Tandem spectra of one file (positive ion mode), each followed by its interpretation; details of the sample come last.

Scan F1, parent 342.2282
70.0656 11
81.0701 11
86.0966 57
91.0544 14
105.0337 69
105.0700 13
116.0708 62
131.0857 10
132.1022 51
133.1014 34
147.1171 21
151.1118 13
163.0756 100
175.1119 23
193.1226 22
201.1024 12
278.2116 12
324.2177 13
C18H32NO5+; most likely C18H31NO5 as [M+H]+. No structure assigned. Class: Carboxylic acids and derivatives. Observed at 2.9 min.
Assigned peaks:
70.0656 = C4H8N+
81.0701 = C6H9+
86.0966 = C5H12N+
91.0544 = C7H7+
105.0337 = C7H5O+
105.0700 = C8H9+
116.0708 = C5H10NO2+
131.0857 = C10H11+
132.1022 = C6H14NO2+
133.1014 = C10H13+
147.1171 = C11H15+ (loss of C7H17NO5)
151.1118 = C10H15O+ (loss of C8H17NO4)
163.0756 = C10H11O2+ (loss of C8H21NO3)
175.1119 = C12H15O+ (loss of C6H17NO4)
193.1226 = C12H17O2+ (loss of C6H15NO3)
278.2116 = C17H28NO2+ (loss of CH2O2 + H2O)
324.2177 = C18H30NO4+ (loss of H2O)

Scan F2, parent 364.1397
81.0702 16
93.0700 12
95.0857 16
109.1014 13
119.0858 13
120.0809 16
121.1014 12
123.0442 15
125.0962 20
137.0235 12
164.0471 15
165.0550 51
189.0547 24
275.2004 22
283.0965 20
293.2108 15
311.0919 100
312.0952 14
C18H22NO7+; most likely C18H18O7 as [M+NH4]+. No structure assigned. Observed at 2.7 min.
Assigned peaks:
81.0702 = C6H9+
93.0700 = C7H9+
95.0857 = C7H11+
109.1014 = C8H13+
119.0858 = C9H11+
121.1014 = C9H13+
123.0442 = C7H7O2+
125.0962 = C8H13O+
137.0235 = C7H5O3+
164.0471 = C9H8O3+•
165.0550 = C9H9O3+ (loss of C9H13NO4)
189.0547 = C11H9O3+ (loss of C7H13NO4)
283.0965 = C17H15O4+ (loss of CH7NO3)
311.0919 = C18H15O5+ (loss of 2 H2O + NH3)

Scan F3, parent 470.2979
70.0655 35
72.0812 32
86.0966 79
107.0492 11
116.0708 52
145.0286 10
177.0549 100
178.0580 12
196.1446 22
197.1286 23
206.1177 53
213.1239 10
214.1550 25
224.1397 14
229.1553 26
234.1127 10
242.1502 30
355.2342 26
C22H40N5O6+; most likely C22H39N5O6 as [M+H]+. No structure assigned. Observed at 2.6 min.
Candidates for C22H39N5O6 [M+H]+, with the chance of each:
Gln-Leu-Leu-Pro, CC(C)CC(NC(=O)C(N)CCC(N)=O)C(=O)NC(CC(C)C)C(=O)N1CCCC1C(=O)O, p=11%
other, p=89%
Assigned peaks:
70.0655 = C4H8N+
72.0812 = C4H10N+
86.0966 = C5H12N+
107.0492 = C7H7O+
116.0708 = C5H10NO2+
145.0286 = C9H5O2+
177.0549 = C10H9O3+
196.1446 = C10H18N3O+
197.1286 = C10H17N2O2+
206.1177 = C12H16NO2+
213.1239 = C10H17N2O3+
214.1550 = C10H20N3O2+
224.1397 = C11H18N3O2+
229.1553 = C11H21N2O3+
234.1127 = C13H16NO3+
242.1502 = C11H20N3O3+
355.2342 = C17H31N4O4+ (loss of C5H9NO2)

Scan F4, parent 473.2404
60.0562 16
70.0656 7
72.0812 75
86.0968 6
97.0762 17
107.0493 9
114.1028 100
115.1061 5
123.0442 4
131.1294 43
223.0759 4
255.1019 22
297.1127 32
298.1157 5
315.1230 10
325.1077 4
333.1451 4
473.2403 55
C24H33N4O6+; most likely C24H32N4O6 as [M+H]+. No structure assigned. Observed at 2.7 min.
Assigned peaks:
70.0656 = C4H8N+
72.0812 = C4H10N+
86.0968 = C5H12N+
97.0762 = C5H9N2+
107.0493 = C7H7O+
114.1028 = C5H12N3+
131.1294 = C5H15N4+
255.1019 = C16H15O3+
297.1127 = C18H17O4+ (loss of C6H16N4O2)
315.1230 = C18H19O5+ (loss of C6H14N4O)
333.1451 = C17H21N2O5+ (loss of C7H12N2O)
473.2403 = C24H33N4O6+ (precursor)

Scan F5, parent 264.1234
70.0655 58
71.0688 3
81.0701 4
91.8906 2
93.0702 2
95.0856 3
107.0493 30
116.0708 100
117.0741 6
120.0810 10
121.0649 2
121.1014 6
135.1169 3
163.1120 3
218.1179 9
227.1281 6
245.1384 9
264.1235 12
C14H18NO4+; most likely C14H17NO4 as [M+H]+. No structure assigned. Class: Carboxylic acids and derivatives. Observed at 2.6 min.
Candidates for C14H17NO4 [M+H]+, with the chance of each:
O=C(O)C1CCCN1C(=O)CCc1ccc(O)cc1 (in silico), p=19%
other, p=81%
Assigned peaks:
70.0655 = C4H8N+ (loss of C10H10O4)
107.0493 = C7H7O+ (loss of C7H11NO3)
116.0708 = C5H10NO2+ (loss of C9H8O2)
120.0810 = C8H10N+ (loss of C6H8O4)
121.1014 = C9H13+ (loss of C5H5NO4)
218.1179 = C13H16NO2+ (loss of CH2O2)
264.1235 = C14H18NO4+ (precursor)

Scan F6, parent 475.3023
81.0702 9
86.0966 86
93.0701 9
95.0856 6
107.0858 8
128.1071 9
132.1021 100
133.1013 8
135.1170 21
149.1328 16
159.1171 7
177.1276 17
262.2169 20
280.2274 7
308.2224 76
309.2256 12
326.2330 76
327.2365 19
C23H43N2O8+; most likely C23H39NO8 as [M+NH4]+. No structure assigned. Class: Carboxylic acids and derivatives. Observed at 3.5 min.
Candidates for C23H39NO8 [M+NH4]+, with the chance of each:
CCC=CCC1C(CC(=O)NC(C(=O)O)C(C)CC)CCC1OC1OCC(O)C(O)C1O (in silico), p=10%
other, p=90%
Assigned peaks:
81.0702 = C6H9+
86.0966 = C5H12N+
93.0701 = C7H9+
95.0856 = C7H11+
107.0858 = C8H11+
128.1071 = C7H14NO+
132.1021 = C6H14NO2+
133.1013 = C10H13+
135.1170 = C10H15+
149.1328 = C11H17+
159.1171 = C12H15+
177.1276 = C12H17O+
262.2169 = C17H28NO+
280.2274 = C17H30NO2+ (loss of C6H13NO6)
308.2224 = C18H30NO3+ (loss of C5H13NO5)
326.2330 = C18H32NO4+ (loss of C5H11NO4)

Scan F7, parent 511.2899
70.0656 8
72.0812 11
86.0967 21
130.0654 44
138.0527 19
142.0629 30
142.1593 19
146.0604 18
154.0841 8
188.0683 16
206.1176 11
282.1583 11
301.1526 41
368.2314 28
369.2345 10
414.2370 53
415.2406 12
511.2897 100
C26H40N4NaO5+; most likely C26H40N4O5 as [M+Na]+. No structure assigned. Class: Polypeptides. Observed at 3.0 min.
Assigned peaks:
70.0656 = C4H8N+
72.0812 = C4H10N+
86.0967 = C5H12N+
130.0654 = C9H8N+
138.0527 = C5H9NNaO2+
142.0629 = C8H9NNa+
142.1593 = C9H20N+
146.0604 = C9H8NO+
154.0841 = C6H13NNaO2+
188.0683 = C9H11NNaO2+
206.1176 = C12H16NO2+
282.1583 = C15H21N3NaO+
301.1526 = C15H22N2NaO3+
368.2314 = C20H31N3NaO2+ (loss of C6H9NO3)
414.2370 = C21H33N3NaO4+ (loss of C5H7NO)
511.2897 = C26H40N4NaO5+ (precursor)

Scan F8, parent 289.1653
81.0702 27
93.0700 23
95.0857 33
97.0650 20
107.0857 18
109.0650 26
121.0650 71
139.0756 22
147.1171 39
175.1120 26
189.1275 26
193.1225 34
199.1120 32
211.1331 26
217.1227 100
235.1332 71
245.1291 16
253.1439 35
C14H25O6+; most likely C14H24O6 as [M+H]+. No structure assigned. Observed at 2.9 min.
Candidates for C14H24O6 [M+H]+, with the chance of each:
3,10-dihydroxy-4,9-dimethyldodec-6-enedioic acid, CC(CC=CCC(C)C(O)CC(=O)O)C(O)CC(=O)O, p=30%
other, p=70%
Assigned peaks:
81.0702 = C6H9+
93.0700 = C7H9+ (loss of C7H16O6)
95.0857 = C7H11+ (loss of C7H14O6)
97.0650 = C6H9O+ (loss of C8H16O5)
107.0857 = C8H11+ (loss of C6H14O6)
109.0650 = C7H9O+ (loss of C7H16O5)
121.0650 = C8H9O+ (loss of C6H16O5)
139.0756 = C8H11O2+ (loss of C6H14O4)
147.1171 = C11H15+ (loss of C3H10O6)
175.1120 = C12H15O+ (loss of C2H10O5)
189.1275 = C13H17O+ (loss of CH8O5)
193.1225 = C12H17O2+ (loss of C2H8O4)
199.1120 = C14H15O+ (loss of H10O5)
211.1331 = C12H19O3+ (loss of C2H6O3)
217.1227 = C14H17O2+ (loss of H8O4)
235.1332 = C14H19O3+ (loss of 3 H2O)
253.1439 = C14H21O4+ (loss of 2 H2O)

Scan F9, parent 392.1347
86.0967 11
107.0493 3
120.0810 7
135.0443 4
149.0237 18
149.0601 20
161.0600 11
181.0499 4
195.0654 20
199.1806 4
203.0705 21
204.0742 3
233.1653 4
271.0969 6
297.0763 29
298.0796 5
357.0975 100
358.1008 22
C19H22NO8+; most likely C19H18O8 as [M+NH4]+. No structure assigned. Observed at 3.0 min.
Assigned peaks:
149.0237 = C8H5O3+
149.0601 = C9H9O2+
161.0600 = C10H9O2+
181.0499 = C9H9O4+
195.0654 = C10H11O4+ (loss of C9H11NO4)
203.0705 = C12H11O3+ (loss of C7H11NO5)
271.0969 = C16H15O4+ (loss of C3H7NO4)
297.0763 = C17H13O5+ (loss of C2H9NO3)
357.0975 = C19H17O7+ (loss of H2O + NH3)

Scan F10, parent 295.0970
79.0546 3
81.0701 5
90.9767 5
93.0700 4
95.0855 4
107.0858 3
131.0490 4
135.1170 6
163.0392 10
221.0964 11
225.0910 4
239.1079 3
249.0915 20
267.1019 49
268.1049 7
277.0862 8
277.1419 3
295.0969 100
The ion is C18H15O4+. Observed at 3.0 min.
Assigned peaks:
79.0546 = C6H7+
81.0701 = C6H9+
93.0700 = C7H9+
131.0490 = C9H7O+ (loss of C9H8O3)
163.0392 = C9H7O3+ (loss of C9H8O)
221.0964 = C16H13O+ (loss of C2H2O3)
225.0910 = C15H13O2+ (loss of C3H2O2)
239.1079 = C16H15O2+ (loss of C2O2)
249.0915 = C17H13O2+ (loss of CH2O2)
267.1019 = C17H15O3+ (loss of CO)
277.0862 = C18H13O3+ (loss of H2O)
295.0969 = C18H15O4+ (precursor)

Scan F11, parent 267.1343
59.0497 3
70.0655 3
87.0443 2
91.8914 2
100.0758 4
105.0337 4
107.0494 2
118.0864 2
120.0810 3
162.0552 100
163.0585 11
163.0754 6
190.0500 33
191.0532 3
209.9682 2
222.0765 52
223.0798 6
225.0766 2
The ion is C13H19N2O4+. Observed at 2.6 min.
Assigned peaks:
105.0337 = C7H5O+ (loss of C6H14N2O3)
162.0552 = C9H8NO2+ (loss of C4H11NO2)
163.0754 = C10H11O2+ (loss of C3H8N2O2)
190.0500 = C10H8NO3+ (loss of C3H11NO)
222.0765 = C11H12NO4+ (loss of C2H7N)

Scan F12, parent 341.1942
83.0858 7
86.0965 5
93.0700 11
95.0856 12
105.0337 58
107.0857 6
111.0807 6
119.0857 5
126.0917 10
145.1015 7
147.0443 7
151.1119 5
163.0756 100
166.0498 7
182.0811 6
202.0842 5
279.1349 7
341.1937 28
C16H30NaO6+; most likely C16H30O6 as [M+Na]+. No structure assigned. This ion alone may not settle the call. Observed at 3.2 min.
Assigned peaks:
83.0858 = C6H11+
93.0700 = C7H9+
95.0856 = C7H11+
105.0337 = C7H5O+
107.0857 = C8H11+
111.0807 = C7H11O+
119.0857 = C9H11+
145.1015 = C11H13+ (loss of C5H17NaO6)
147.0443 = C9H7O2+ (loss of C7H23NaO4)
151.1119 = C10H15O+ (loss of C6H15NaO5)
163.0756 = C10H11O2+ (loss of C6H19NaO4)
341.1937 = C16H30NaO6+ (precursor)

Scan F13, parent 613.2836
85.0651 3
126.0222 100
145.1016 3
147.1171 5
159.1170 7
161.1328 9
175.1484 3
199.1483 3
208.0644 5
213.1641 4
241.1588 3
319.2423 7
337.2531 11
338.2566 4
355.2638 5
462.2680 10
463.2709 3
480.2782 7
C26H49N2O10S2+; most likely C26H45NO10S2 as [M+NH4]+. No structure assigned. Class: Steroids and steroid derivatives. Observed at 3.0 min.
Candidates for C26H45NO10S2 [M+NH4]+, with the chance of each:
CC(CCC(=O)NCCS(=O)(=O)O)C1CCC2C3C(OS(=O)(=O)O)C(O)C4CC(O)CCC4(C)C3CCC12C, p=14%
other, p=86%
Assigned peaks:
126.0222 = C2H8NO3S+
147.1171 = C11H15+
159.1170 = C12H15+
161.1328 = C12H17+
208.0644 = C7H14NO4S+
355.2638 = C24H35O2+

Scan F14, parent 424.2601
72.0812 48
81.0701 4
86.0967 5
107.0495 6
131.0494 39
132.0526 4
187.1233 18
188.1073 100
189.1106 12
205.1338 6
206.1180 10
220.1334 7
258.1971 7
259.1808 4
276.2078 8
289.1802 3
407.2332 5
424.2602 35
C25H34N3O3+; most likely C25H33N3O3 as [M+H]+. No structure assigned. Observed at 3.0 min.
Assigned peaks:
72.0812 = C4H10N+
86.0967 = C5H12N+
107.0495 = C7H7O+
131.0494 = C9H7O+
187.1233 = C12H15N2+
188.1073 = C12H14NO+
205.1338 = C12H17N2O+
206.1180 = C12H16NO2+
220.1334 = C13H18NO2+
258.1971 = C16H24N3+ (loss of C9H10O3)
276.2078 = C16H26N3O+ (loss of C9H8O2)
407.2332 = C25H31N2O3+ (loss of NH3)
424.2602 = C25H34N3O3+ (precursor)

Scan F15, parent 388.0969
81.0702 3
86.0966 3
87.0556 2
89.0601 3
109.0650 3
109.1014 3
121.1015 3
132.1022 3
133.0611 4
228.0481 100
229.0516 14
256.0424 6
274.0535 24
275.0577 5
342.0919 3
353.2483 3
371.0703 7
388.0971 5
Tentative composition C18H18N3O5S+. Observed at 3.3 min.
Assigned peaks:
133.0611 = C4H9N2O3+
228.0481 = C13H10NOS+ (loss of C5H8N2O4)
256.0424 = C14H10NO2S+ (loss of C4H8N2O3)
274.0535 = C14H12NO3S+ (loss of C4H6N2O2)
371.0703 = C18H15N2O5S+ (loss of NH3)
388.0971 = C18H18N3O5S+ (precursor)

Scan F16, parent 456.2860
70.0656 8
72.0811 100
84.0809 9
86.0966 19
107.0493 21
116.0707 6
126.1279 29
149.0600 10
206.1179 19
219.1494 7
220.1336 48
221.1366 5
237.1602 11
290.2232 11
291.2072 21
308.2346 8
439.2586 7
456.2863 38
The ion is C26H38N3O4+. Class: Phenols. Observed at 2.6 min.
Assigned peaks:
70.0656 = C4H8N+
72.0811 = C4H10N+
84.0809 = C5H10N+
86.0966 = C5H12N+
107.0493 = C7H7O+
116.0707 = C5H10NO2+
126.1279 = C8H16N+
149.0600 = C9H9O2+
206.1179 = C12H16NO2+
219.1494 = C13H19N2O+
220.1336 = C13H18NO2+
237.1602 = C13H21N2O2+
290.2232 = C17H28N3O+ (loss of C9H10O3)
291.2072 = C17H27N2O2+ (loss of C9H11NO2)
308.2346 = C17H30N3O2+ (loss of C9H8O2)
439.2586 = C26H35N2O4+ (loss of NH3)
456.2863 = C26H38N3O4+ (precursor)

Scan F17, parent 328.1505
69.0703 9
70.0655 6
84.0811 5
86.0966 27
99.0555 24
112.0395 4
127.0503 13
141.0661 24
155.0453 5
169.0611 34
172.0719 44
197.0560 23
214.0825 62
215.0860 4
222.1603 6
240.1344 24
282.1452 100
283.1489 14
C14H22N3O6+; most likely C14H21N3O6 as [M+H]+. No structure assigned. Observed at 2.5 min.
Assigned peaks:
69.0703 = C5H9+
70.0655 = C4H8N+
84.0811 = C5H10N+
86.0966 = C5H12N+
99.0555 = C4H7N2O+
112.0395 = C5H6NO2+
127.0503 = C5H7N2O2+
141.0661 = C6H9N2O2+ (loss of C8H13NO4)
155.0453 = C6H7N2O3+ (loss of C8H15NO3)
169.0611 = C7H9N2O3+ (loss of C7H13NO3)
172.0719 = C6H10N3O3+ (loss of C8H12O3)
197.0560 = C8H9N2O4+ (loss of C6H13NO2)
214.0825 = C8H12N3O4+ (loss of C6H10O2)
222.1603 = C12H20N3O+ (loss of C2H2O5)
240.1344 = C11H18N3O3+ (loss of C3H4O3)
282.1452 = C13H20N3O4+ (loss of CH2O2)

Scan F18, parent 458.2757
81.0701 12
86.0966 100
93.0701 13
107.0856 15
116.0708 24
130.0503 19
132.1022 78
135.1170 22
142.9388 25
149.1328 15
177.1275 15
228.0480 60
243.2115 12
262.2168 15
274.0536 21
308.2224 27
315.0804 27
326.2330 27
The ion is C23H40NO8+. Class: Carboxylic acids and derivatives. Observed at 3.5 min.
Assigned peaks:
81.0701 = C6H9+
86.0966 = C5H12N+
93.0701 = C7H9+
107.0856 = C8H11+
116.0708 = C5H10NO2+
130.0503 = C5H8NO3+
132.1022 = C6H14NO2+
135.1170 = C10H15+
149.1328 = C11H17+
177.1275 = C12H17O+
243.2115 = C18H27+
262.2168 = C17H28NO+ (loss of C6H12O7)
308.2224 = C18H30NO3+ (loss of C5H10O5)
326.2330 = C18H32NO4+ (loss of C5H8O4)

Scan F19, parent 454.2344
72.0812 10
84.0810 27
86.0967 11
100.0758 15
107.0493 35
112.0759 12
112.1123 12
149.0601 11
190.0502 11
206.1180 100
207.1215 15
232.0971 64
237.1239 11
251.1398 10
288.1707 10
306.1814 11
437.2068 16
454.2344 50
The ion is C25H32N3O5+. Observed at 2.7 min.
Assigned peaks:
72.0812 = C4H10N+
84.0810 = C5H10N+
86.0967 = C5H12N+
100.0758 = C5H10NO+
107.0493 = C7H7O+
112.0759 = C6H10NO+
112.1123 = C7H14N+
149.0601 = C9H9O2+
190.0502 = C10H8NO3+
206.1180 = C12H16NO2+
232.0971 = C13H14NO3+
237.1239 = C12H17N2O3+
251.1398 = C13H19N2O3+
288.1707 = C16H22N3O2+ (loss of C9H10O3)
306.1814 = C16H24N3O3+ (loss of C9H8O2)
437.2068 = C25H29N2O5+ (loss of NH3)
454.2344 = C25H32N3O5+ (precursor)

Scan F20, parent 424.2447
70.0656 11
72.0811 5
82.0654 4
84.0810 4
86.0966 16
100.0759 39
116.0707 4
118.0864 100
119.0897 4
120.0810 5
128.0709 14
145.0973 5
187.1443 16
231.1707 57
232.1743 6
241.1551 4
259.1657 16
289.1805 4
C21H34N3O6+; most likely C21H33N3O6 as [M+H]+. No structure assigned. Class: Carboxylic acids and derivatives. Observed at 2.6 min.
Assigned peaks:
70.0656 = C4H8N+
72.0811 = C4H10N+
86.0966 = C5H12N+
100.0759 = C5H10NO+
118.0864 = C5H12NO2+
120.0810 = C8H10N+
128.0709 = C6H10NO2+
145.0973 = C6H13N2O2+
187.1443 = C9H19N2O2+
231.1707 = C11H23N2O3+ (loss of C10H11NO3)
259.1657 = C12H23N2O4+ (loss of C9H11NO2)
289.1805 = C18H25O3+ (loss of C3H9N3O3)

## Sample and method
Species: Mus musculus
MS platform: Q Exactive
Method: C18 positive mode DDA Q Exactive
Material: feces
Title: Maternal Infant Mouse Antibiotics
Keywords: antibiotics, milk
